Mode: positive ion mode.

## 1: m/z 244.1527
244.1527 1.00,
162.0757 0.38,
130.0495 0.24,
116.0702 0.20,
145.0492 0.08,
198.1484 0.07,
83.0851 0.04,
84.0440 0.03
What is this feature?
Composition C12H22NO4+; not identified further. Class: Carboxylic acids and derivatives. Observed at 2.9 min.
Peak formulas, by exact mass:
  83.0851: C6H11+
  84.0440: C4H6NO+
  116.0702: C5H10NO2+
  130.0495: C5H8NO3+
  145.0492: C6H9O4+
  162.0757: C6H12NO4+
  198.1484: C11H20NO2+
  244.1527: precursor

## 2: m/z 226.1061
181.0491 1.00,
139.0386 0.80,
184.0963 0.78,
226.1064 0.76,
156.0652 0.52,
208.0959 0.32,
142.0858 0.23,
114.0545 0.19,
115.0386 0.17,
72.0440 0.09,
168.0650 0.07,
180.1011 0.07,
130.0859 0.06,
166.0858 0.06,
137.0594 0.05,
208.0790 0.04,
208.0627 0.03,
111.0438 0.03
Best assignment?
Composition C11H16NO4+; not identified further. Observed at 3.2 min.
Peak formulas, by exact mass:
  72.0440: C3H6NO+
  114.0545: C5H8NO2+
  115.0386: C5H7O3+
  130.0859: C6H12NO2+
  137.0594: C8H9O2+
  139.0386: C7H7O3+
  142.0858: C7H12NO2+
  156.0652: C7H10NO3+
  166.0858: C9H12NO2+
  168.0650: C8H10NO3+
  180.1011: C10H14NO2+
  181.0491: C9H9O4+
  184.0963: C9H14NO3+
  208.0959: C11H14NO3+
  226.1064: precursor

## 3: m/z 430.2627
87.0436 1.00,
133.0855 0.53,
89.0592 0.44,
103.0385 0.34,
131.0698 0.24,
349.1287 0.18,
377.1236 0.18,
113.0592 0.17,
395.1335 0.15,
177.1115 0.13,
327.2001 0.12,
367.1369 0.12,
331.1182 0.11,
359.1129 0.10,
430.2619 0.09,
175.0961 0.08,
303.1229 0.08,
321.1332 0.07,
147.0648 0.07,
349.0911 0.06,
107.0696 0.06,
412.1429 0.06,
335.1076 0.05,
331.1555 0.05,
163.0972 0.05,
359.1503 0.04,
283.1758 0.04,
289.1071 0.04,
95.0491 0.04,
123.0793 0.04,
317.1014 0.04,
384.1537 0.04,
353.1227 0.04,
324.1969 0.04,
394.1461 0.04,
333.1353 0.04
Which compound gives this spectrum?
C18H40NO10+; most likely C18H36O10 as [M+NH4]+. No structure assigned. Observed at 4.3 min.
Peak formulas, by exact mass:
  87.0436: C4H7O2+
  89.0592: C4H9O2+
  95.0491: C6H7O+
  103.0385: C4H7O3+
  107.0696: C4H11O3+
  113.0592: C6H9O2+
  123.0793: C8H11O+
  131.0698: C6H11O3+
  133.0855: C6H13O3+
  147.0648: C6H11O4+
  175.0961: C8H15O4+
  177.1115: C8H17O4+
  327.2001: C14H31O8+
  430.2619: precursor

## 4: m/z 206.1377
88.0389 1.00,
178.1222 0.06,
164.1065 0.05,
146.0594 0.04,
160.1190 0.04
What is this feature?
Composition C9H20NO4+; not identified further. Class: Carboxylic acids and derivatives. Observed at 7.1 min.
Peak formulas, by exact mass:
  88.0389: C3H6NO2+

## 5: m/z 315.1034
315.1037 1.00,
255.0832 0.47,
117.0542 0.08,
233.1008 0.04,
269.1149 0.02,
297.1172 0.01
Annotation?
C12H20NaO8+; most likely C12H20O8 as [M+Na]+. No structure assigned. Class: Glycerolipids. Observed at 5.5 min.
Chance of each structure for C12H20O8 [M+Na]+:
  [3-(2,3-diacetyloxypropoxy)-2-hydroxypropyl] acetate, CC(=O)OCC(O)COCC(COC(C)=O)OC(C)=O, p=33%
  CC(=O)OCC(COCC(CO)OC(C)=O)OC(C)=O, p=16%
  [2-(2,3-diacetyloxypropoxy)-3-hydroxypropyl] acetate, CC(=O)OCC(CO)OCC(COC(C)=O)OC(C)=O, p=9%
  [3-acetyloxy-2-(2-acetyloxy-1-methoxyethoxy)propyl] acetate, COC(COC(C)=O)OC(COC(C)=O)COC(C)=O, p=3%
  something else, p=39%
Peak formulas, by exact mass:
  117.0542: C5H9O3+
  233.1008: C10H17O6+
  255.0832: C10H16NaO6+
  315.1037: precursor

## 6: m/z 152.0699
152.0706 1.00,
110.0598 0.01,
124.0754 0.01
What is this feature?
Composition C8H10NO2+; not identified further. Observed at 2.0 min.
Peak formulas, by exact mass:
  110.0598: C6H8NO+
  124.0754: C7H10NO+
  152.0706: precursor

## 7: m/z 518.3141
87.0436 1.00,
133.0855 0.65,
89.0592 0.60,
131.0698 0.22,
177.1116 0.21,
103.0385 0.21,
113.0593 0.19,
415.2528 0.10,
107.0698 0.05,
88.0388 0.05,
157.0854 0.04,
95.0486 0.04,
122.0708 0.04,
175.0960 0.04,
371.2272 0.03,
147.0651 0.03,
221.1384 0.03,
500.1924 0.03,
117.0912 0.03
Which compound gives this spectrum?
C22H48NO12+; most likely C22H44O12 as [M+NH4]+. No structure assigned. Class: Carboxylic acids and derivatives. Observed at 5.4 min.
Chance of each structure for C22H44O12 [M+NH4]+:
  CC(=O)OCCOCCOCCOCCOCCOCCOCCOCCOCCOCCO (in silico), p=21%
  COC(=O)CCOCCOCCOCCOCCOCCOCCOCCOCCOCCO, p=3%
  something else, p=76%
Peak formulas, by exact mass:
  87.0436: C4H7O2+
  89.0592: C4H9O2+
  95.0486: C6H7O+
  103.0385: C4H7O3+
  107.0698: C4H11O3+
  113.0593: C6H9O2+
  131.0698: C6H11O3+
  133.0855: C6H13O3+
  157.0854: C8H13O3+
  177.1116: C8H17O4+
  415.2528: C18H39O10+

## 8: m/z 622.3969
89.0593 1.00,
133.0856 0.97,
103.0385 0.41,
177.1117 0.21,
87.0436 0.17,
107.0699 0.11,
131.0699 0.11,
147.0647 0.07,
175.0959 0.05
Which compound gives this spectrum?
C27H60NO14+; most likely C27H56O14 as [M+NH4]+. No structure assigned. Class: Organooxygen compounds. Observed at 6.6 min.
Chance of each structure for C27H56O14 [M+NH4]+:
  COCCOCCOCCOCCOCCOCCOCCOCCOCCOCCOCCOCCOCCO, p=30%
  CC(O)COCCOCCOCCOCCOCCOCCOCCOCCOCCOCCOCCOCCO (in silico), p=4%
  something else, p=66%
Peak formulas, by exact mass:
  87.0436: C4H7O2+
  89.0593: C4H9O2+
  103.0385: C4H7O3+
  107.0699: C4H11O3+
  131.0699: C6H11O3+
  133.0856: C6H13O3+
  147.0647: C6H11O4+
  175.0959: C8H15O4+
  177.1117: C8H17O4+

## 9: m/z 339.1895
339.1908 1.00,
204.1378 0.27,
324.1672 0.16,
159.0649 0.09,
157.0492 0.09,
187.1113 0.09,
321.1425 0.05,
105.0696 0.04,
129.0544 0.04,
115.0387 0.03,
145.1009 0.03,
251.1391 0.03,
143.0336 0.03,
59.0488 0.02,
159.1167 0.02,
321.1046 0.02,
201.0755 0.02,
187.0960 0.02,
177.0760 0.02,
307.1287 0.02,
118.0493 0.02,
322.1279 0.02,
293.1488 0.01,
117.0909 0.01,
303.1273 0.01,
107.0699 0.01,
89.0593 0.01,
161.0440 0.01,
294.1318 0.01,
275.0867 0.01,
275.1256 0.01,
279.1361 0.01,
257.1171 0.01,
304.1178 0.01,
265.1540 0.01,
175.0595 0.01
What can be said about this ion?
C17H27N2O5+ fits the precursor and fragments; [M+H]+ of C17H26N2O5. Structure not assigned. Observed at 4.2 min.
Peak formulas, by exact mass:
  59.0488: C3H7O+
  105.0696: C8H9+
  107.0699: C4H11O3+
  115.0387: C5H7O3+
  117.0909: C6H13O2+
  118.0493: C4H8NO3+
  129.0544: C6H9O3+
  143.0336: C6H7O4+
  145.1009: C11H13+
  157.0492: C7H9O4+
  159.0649: C7H11O4+
  159.1167: C12H15+
  161.0440: C6H9O5+
  177.0760: C7H13O5+
  187.0960: C9H15O4+
  187.1113: C13H15O+
  201.0755: C9H13O5+
  204.1378: C13H18NO+
  293.1488: C15H21N2O4+
  294.1318: C15H20NO5+
  324.1672: C16H24N2O5+•
  339.1908: precursor

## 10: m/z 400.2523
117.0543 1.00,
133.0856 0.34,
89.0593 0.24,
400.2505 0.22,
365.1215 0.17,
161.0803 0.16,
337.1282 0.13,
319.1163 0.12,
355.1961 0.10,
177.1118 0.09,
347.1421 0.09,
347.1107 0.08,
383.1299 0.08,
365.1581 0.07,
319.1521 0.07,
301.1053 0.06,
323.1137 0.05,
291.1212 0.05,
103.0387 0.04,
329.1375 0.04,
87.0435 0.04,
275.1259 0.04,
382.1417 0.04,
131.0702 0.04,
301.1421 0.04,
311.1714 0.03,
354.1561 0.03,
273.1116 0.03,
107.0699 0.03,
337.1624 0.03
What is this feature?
C17H38NO9+; most likely C17H34O9 as [M+NH4]+. No structure assigned. Class: Carboxylic acids and derivatives. Observed at 5.3 min.
Chance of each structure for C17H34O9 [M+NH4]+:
  CCOC(=O)CCOCCOCCOCCOCCOCCOCCO, p=44%
  CCOCCOCCOCCOCCOCCOCCOCC(=O)OC, p=3%
  something else, p=53%
Peak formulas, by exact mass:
  87.0435: C4H7O2+
  89.0593: C4H9O2+
  103.0387: C4H7O3+
  117.0543: C5H9O3+
  133.0856: C6H13O3+
  161.0803: C7H13O4+
  177.1118: C8H17O4+
  355.1961: C15H31O9+
  400.2505: precursor

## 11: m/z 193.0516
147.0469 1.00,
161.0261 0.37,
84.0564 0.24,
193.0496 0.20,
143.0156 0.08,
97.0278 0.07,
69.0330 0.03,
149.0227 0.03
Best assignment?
C7H13O4S+; most likely C7H12O4S as [M+H]+. No structure assigned. Observed at 1.1 min.
Peak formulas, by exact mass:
  97.0278: C5H5O2+
  143.0156: C6H7O2S+
  147.0469: C6H11O2S+
  161.0261: C6H9O3S+

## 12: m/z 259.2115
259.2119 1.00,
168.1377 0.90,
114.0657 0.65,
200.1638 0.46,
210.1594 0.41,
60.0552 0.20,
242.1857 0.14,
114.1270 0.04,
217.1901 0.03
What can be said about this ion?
C12H27N4O2+; most likely C12H26N4O2 as [M+H]+. No structure assigned. Class: Carboxylic acids and derivatives. Observed at 5.8 min.
Peak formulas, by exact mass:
  114.0657: C4H8N3O+
  114.1270: C7H16N+
  168.1377: C10H18NO+
  200.1638: C11H22NO2+
  210.1594: C11H20N3O+
  242.1857: C12H24N3O2+
  259.2119: precursor

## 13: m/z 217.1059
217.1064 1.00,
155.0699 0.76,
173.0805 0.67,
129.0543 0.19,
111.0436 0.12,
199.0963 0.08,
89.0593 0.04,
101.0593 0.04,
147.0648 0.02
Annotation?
Composition C10H17O5+; not identified further. Observed at 5.6 min.
Peak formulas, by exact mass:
  89.0593: C4H9O2+
  101.0593: C5H9O2+
  111.0436: C6H7O2+
  129.0543: C6H9O3+
  155.0699: C8H11O3+
  173.0805: C8H13O4+
  199.0963: C10H15O4+
  217.1064: precursor

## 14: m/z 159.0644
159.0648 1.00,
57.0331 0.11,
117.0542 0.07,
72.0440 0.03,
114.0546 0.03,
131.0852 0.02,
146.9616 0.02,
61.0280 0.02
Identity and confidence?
Composition C7H11O4+; not identified further. Observed at 2.5 min.
Chance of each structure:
  (3-acetyloxy-2-hydroxypropyl) acetate, CC(=O)OCC(O)COC(C)=O as [M+H-H2O]+, p=12%
  Glyceryl diacetate, CC(=O)OCC(CO)OC(C)=O as [M+H-H2O]+, p=11%
  2-acetyloxyprop-1-enyl acetate, CC(=O)OC=C(C)OC(C)=O as [M+H]+, p=4%
  something else, p=73%
Peak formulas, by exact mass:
  57.0331: C3H5O+
  61.0280: C2H5O2+
  117.0542: C5H9O3+
  159.0648: precursor

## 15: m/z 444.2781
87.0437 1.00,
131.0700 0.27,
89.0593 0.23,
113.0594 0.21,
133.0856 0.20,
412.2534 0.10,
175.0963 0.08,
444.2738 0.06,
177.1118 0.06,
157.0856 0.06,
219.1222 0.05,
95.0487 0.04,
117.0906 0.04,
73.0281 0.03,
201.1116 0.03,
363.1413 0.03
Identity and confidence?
C19H42NO10+; most likely C19H38O10 as [M+NH4]+. No structure assigned. Observed at 6.9 min.
Peak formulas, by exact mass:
  87.0437: C4H7O2+
  89.0593: C4H9O2+
  95.0487: C6H7O+
  113.0594: C6H9O2+
  131.0700: C6H11O3+
  133.0856: C6H13O3+
  157.0856: C8H13O3+
  175.0963: C8H15O4+
  177.1118: C8H17O4+
  219.1222: C10H19O5+
  412.2534: C18H38NO9+
  444.2738: precursor

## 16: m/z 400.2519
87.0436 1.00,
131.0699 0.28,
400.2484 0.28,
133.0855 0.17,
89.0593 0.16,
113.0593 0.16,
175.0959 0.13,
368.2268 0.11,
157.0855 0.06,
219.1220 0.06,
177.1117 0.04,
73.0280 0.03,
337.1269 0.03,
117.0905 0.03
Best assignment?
C17H38NO9+; most likely C17H34O9 as [M+NH4]+. No structure assigned. Observed at 6.4 min.
Peak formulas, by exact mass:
  87.0436: C4H7O2+
  89.0593: C4H9O2+
  113.0593: C6H9O2+
  131.0699: C6H11O3+
  133.0855: C6H13O3+
  157.0855: C8H13O3+
  175.0959: C8H15O4+
  177.1117: C8H17O4+
  219.1220: C10H19O5+
  368.2268: C16H34NO8+
  400.2484: precursor

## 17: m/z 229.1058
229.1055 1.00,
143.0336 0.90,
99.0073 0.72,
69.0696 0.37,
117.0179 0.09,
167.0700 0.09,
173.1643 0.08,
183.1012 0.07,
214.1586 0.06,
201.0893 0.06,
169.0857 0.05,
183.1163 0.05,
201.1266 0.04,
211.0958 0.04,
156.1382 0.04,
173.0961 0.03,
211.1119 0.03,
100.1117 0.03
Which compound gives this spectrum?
Composition C11H17O5+; not identified further. Observed at 5.3 min.
Peak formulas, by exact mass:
  69.0696: C5H9+
  99.0073: C4H3O3+
  117.0179: C4H5O4+
  143.0336: C6H7O4+
  167.0700: C9H11O3+
  169.0857: C9H13O3+
  183.1012: C10H15O3+
  211.0958: C11H15O4+
  229.1055: precursor

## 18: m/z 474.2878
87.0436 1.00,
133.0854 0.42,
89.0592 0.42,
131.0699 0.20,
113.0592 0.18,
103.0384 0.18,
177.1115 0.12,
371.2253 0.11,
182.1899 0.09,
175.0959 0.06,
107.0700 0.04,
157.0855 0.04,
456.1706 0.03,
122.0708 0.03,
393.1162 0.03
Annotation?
C20H44NO11+; most likely C20H40O11 as [M+NH4]+. No structure assigned. Class: Organooxygen compounds. Observed at 5.0 min.
Chance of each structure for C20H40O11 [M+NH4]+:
  CC(=O)OCCOCCOCCOCCOCCOCCOCCOCCOCCO (in silico), p=23%
  something else, p=77%
Peak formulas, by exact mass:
  87.0436: C4H7O2+
  89.0592: C4H9O2+
  103.0384: C4H7O3+
  107.0700: C4H11O3+
  113.0592: C6H9O2+
  131.0699: C6H11O3+
  133.0854: C6H13O3+
  175.0959: C8H15O4+
  177.1115: C8H17O4+
  182.1899: C12H24N+
  371.2253: C16H35O9+

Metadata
Source given for the study: environmental samples
MS platform: LTQ Orbitrap Elite
Study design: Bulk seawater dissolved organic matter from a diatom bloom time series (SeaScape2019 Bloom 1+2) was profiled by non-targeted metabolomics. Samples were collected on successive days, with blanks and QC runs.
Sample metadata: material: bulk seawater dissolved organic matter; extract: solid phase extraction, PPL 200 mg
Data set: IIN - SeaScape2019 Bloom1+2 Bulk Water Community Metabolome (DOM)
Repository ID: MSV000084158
